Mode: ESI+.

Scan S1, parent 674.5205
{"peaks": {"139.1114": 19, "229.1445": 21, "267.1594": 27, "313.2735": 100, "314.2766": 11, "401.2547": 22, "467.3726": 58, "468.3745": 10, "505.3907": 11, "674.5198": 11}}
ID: C37H72NO9+; most likely C37H68O9 as [M+NH4]+. No structure assigned. RT 977 s.
Annotated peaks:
  139.1114: C9H15O+
  229.1445: C12H21O4+
  267.1594: C15H23O4+
  313.2735: C19H37O3+
  401.2547: C21H37O7+
  467.3726: C28H51O5+
  674.5198: C37H72NO9+ precursor

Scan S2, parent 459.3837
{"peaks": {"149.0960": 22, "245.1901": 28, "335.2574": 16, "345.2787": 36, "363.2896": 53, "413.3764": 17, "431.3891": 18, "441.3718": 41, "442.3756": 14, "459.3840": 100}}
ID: Composition C30H51O3+; not identified further. RT 981 s.
Annotated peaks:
  149.0960: C10H13O+
  245.1901: C17H25O+
  335.2574: C21H35O3+ loss of C9H16
  345.2787: C23H37O2+ loss of C7H14O
  363.2896: C23H39O3+ loss of C7H12
  413.3764: C29H49O+ loss of CH2O2
  431.3891: C29H51O2+ loss of CO
  441.3718: C30H49O2+ loss of H2O
  459.3840: C30H51O3+ precursor

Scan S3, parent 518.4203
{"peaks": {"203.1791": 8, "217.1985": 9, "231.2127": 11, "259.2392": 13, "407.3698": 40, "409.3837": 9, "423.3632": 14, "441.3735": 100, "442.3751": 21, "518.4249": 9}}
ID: C32H56NO4+; most likely C32H52O4 as [M+NH4]+. No structure assigned. RT 984 s.
Annotated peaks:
  203.1791: C15H23+
  231.2127: C17H27+
  259.2392: C19H31+
  407.3698: C30H47+ loss of C2H9NO4
  409.3837: C30H49+ loss of C2H7NO4
  423.3632: C30H47O+ loss of C2H9NO3
  441.3735: C30H49O2+ loss of C2H7NO2
  518.4249: C32H56NO4+ precursor

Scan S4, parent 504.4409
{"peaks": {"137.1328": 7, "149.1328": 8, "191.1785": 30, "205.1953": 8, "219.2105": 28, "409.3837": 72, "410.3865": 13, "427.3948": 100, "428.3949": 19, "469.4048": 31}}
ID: C32H58NO3+; most likely C32H54O3 as [M+NH4]+. No structure assigned. RT 985 s.
Annotated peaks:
  137.1328: C10H17+
  191.1785: C14H23+
  205.1953: C15H25+
  219.2105: C16H27+
  409.3837: C30H49+ loss of C2H9NO3
  427.3948: C30H51O+ loss of C2H7NO2
  469.4048: C32H53O2+ loss of H2O + NH3

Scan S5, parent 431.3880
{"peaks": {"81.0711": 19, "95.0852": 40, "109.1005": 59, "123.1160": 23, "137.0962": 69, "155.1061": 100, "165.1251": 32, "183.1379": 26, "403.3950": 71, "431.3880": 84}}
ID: Formula only (level 4): ion C29H51O2+; adduct uncertain. RT 987 s.
Annotated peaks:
  81.0711: C6H9+
  95.0852: C7H11+
  109.1005: C8H13+
  123.1160: C9H15+
  137.0962: C9H13O+
  155.1061: C9H15O2+
  165.1251: C11H17O+
  183.1379: C11H19O2+
  403.3950: C28H51O+ loss of CO
  431.3880: C29H51O2+ precursor

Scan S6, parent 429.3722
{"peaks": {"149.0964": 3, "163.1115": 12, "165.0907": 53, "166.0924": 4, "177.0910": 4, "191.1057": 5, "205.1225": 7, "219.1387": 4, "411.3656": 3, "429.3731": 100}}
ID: Composition C29H49O2+; not identified further. Likely class: Prenol lipids. RT 987 s.
Structure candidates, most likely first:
  Cc1c(C)c2c(c(C)c1O)C=CC(C)(CCCC(C)CCCC(C)CCCC(C)C)O2 as [M+H]+ (0.12)
  Tocopherylquinone, CC1=C(C)C(=O)C(CCC(C)(O)CCCC(C)CCCC(C)CCCC(C)C)=C(C)C1=O as [M+H-H2O]+ (0.09)
  Cc1c(C)c2c(c(C)c1O)CCC(C)(CCCC(C)CCCC(C)CCCC(C)(C)O)O2 as [M+H-H2O]+ (0.04)
  13-hydroxy-alpha-tocopherol, Cc1c(C)c2c(c(C)c1O)CCC(C)(CCCC(C)CCCC(C)CCCC(C)CO)O2 as [M+H-H2O]+ (0.03)
  something else (0.72)
Annotated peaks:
  149.0964: C10H13O+
  163.1115: C11H15O+
  165.0907: C10H13O2+
  177.0910: C11H13O2+
  191.1057: C12H15O2+
  205.1225: C13H17O2+
  219.1387: C14H19O2+
  411.3656: C29H47O+ loss of H2O
  429.3731: C29H49O2+ precursor

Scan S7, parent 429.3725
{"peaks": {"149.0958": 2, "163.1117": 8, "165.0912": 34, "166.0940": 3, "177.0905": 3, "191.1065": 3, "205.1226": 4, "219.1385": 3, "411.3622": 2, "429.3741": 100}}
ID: Composition C29H49O2+; not identified further. RT 988 s.
Annotated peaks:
  149.0958: C10H13O+
  163.1117: C11H15O+
  165.0912: C10H13O2+
  177.0905: C11H13O2+
  191.1065: C12H15O2+
  205.1226: C13H17O2+
  219.1385: C14H19O2+
  411.3622: C29H47O+ loss of H2O
  429.3741: C29H49O2+ precursor

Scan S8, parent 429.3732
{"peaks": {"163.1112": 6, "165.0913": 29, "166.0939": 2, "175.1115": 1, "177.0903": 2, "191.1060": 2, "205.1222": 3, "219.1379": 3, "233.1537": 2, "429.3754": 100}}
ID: Composition C29H49O2+; not identified further. Likely class: Prenol lipids. RT 989 s.
Structure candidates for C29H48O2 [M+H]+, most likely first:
  Cc1c(C)c2c(c(C)c1O)CCC(C)(C=CCC(C)CCCC(C)CCCC(C)C)O2 (0.26)
  something else (0.74)
Annotated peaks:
  163.1112: C11H15O+
  165.0913: C10H13O2+
  175.1115: C12H15O+
  177.0903: C11H13O2+
  191.1060: C12H15O2+
  205.1222: C13H17O2+
  219.1379: C14H19O2+
  233.1537: C15H21O2+ loss of C14H28
  429.3754: C29H49O2+ precursor

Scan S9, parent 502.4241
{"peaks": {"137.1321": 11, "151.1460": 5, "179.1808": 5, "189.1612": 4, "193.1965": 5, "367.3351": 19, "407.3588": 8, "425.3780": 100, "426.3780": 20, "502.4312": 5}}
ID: C32H56NO3+; most likely C32H52O3 as [M+NH4]+. No structure assigned. Likely class: Prenol lipids. RT 990 s.
Annotated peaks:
  137.1321: C10H17+
  151.1460: C11H19+
  179.1808: C13H23+
  189.1612: C14H21+
  193.1965: C14H25+
  367.3351: C27H43+ loss of C5H13NO3
  425.3780: C30H49O+ loss of C2H7NO2

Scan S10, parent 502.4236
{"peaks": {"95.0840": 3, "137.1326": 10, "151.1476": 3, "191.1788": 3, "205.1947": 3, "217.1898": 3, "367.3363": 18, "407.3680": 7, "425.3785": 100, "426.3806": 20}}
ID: C32H56NO3+; most likely C32H52O3 as [M+NH4]+. No structure assigned. RT 991 s.
Annotated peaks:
  137.1326: C10H17+
  367.3363: C27H43+ loss of C5H13NO3
  407.3680: C30H47+ loss of C2H9NO3
  425.3785: C30H49O+ loss of C2H7NO2

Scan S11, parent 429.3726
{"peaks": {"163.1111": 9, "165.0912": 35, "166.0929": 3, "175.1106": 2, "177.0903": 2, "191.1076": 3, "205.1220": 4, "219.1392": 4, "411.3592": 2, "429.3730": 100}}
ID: Composition C29H49O2+; not identified further. Likely class: Prenol lipids. RT 995 s.
Structure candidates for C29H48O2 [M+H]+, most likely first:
  Cc1c(C)c2c(c(C)c1O)C=CC(C)(CCCC(C)CCCC(C)CCCC(C)C)O2 (0.27)
  C=C(C)C(CCC(C)CCCC(C)C)CCC1(C)CCc2c(C)c(O)c(C)c(C)c2O1 (0.04)
  something else (0.69)
Annotated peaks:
  163.1111: C11H15O+
  165.0912: C10H13O2+
  175.1106: C12H15O+
  177.0903: C11H13O2+
  191.1076: C12H15O2+
  205.1220: C13H17O2+
  219.1392: C14H19O2+
  411.3592: C29H47O+ loss of H2O
  429.3730: C29H49O2+ precursor

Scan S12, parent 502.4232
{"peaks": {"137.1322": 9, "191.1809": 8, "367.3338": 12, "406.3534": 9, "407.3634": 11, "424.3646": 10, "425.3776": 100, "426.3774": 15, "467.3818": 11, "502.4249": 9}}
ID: C32H56NO3+; most likely C32H52O3 as [M+NH4]+. No structure assigned. Likely class: Prenol lipids. RT 995 s.
Annotated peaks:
  137.1322: C10H17+
  191.1809: C14H23+
  367.3338: C27H43+ loss of C5H13NO3
  407.3634: C30H47+ loss of C2H9NO3
  425.3776: C30H49O+ loss of C2H7NO2
  467.3818: C32H51O2+ loss of H2O + NH3
  502.4249: C32H56NO3+ precursor

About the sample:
Species: Euphorbia milii
MS platform: Maxis II q-TOF
Preparation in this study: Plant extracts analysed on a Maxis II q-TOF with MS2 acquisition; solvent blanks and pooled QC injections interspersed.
Project: Various plant parts
Keywords: Euphorbia, LC-MS
MassIVE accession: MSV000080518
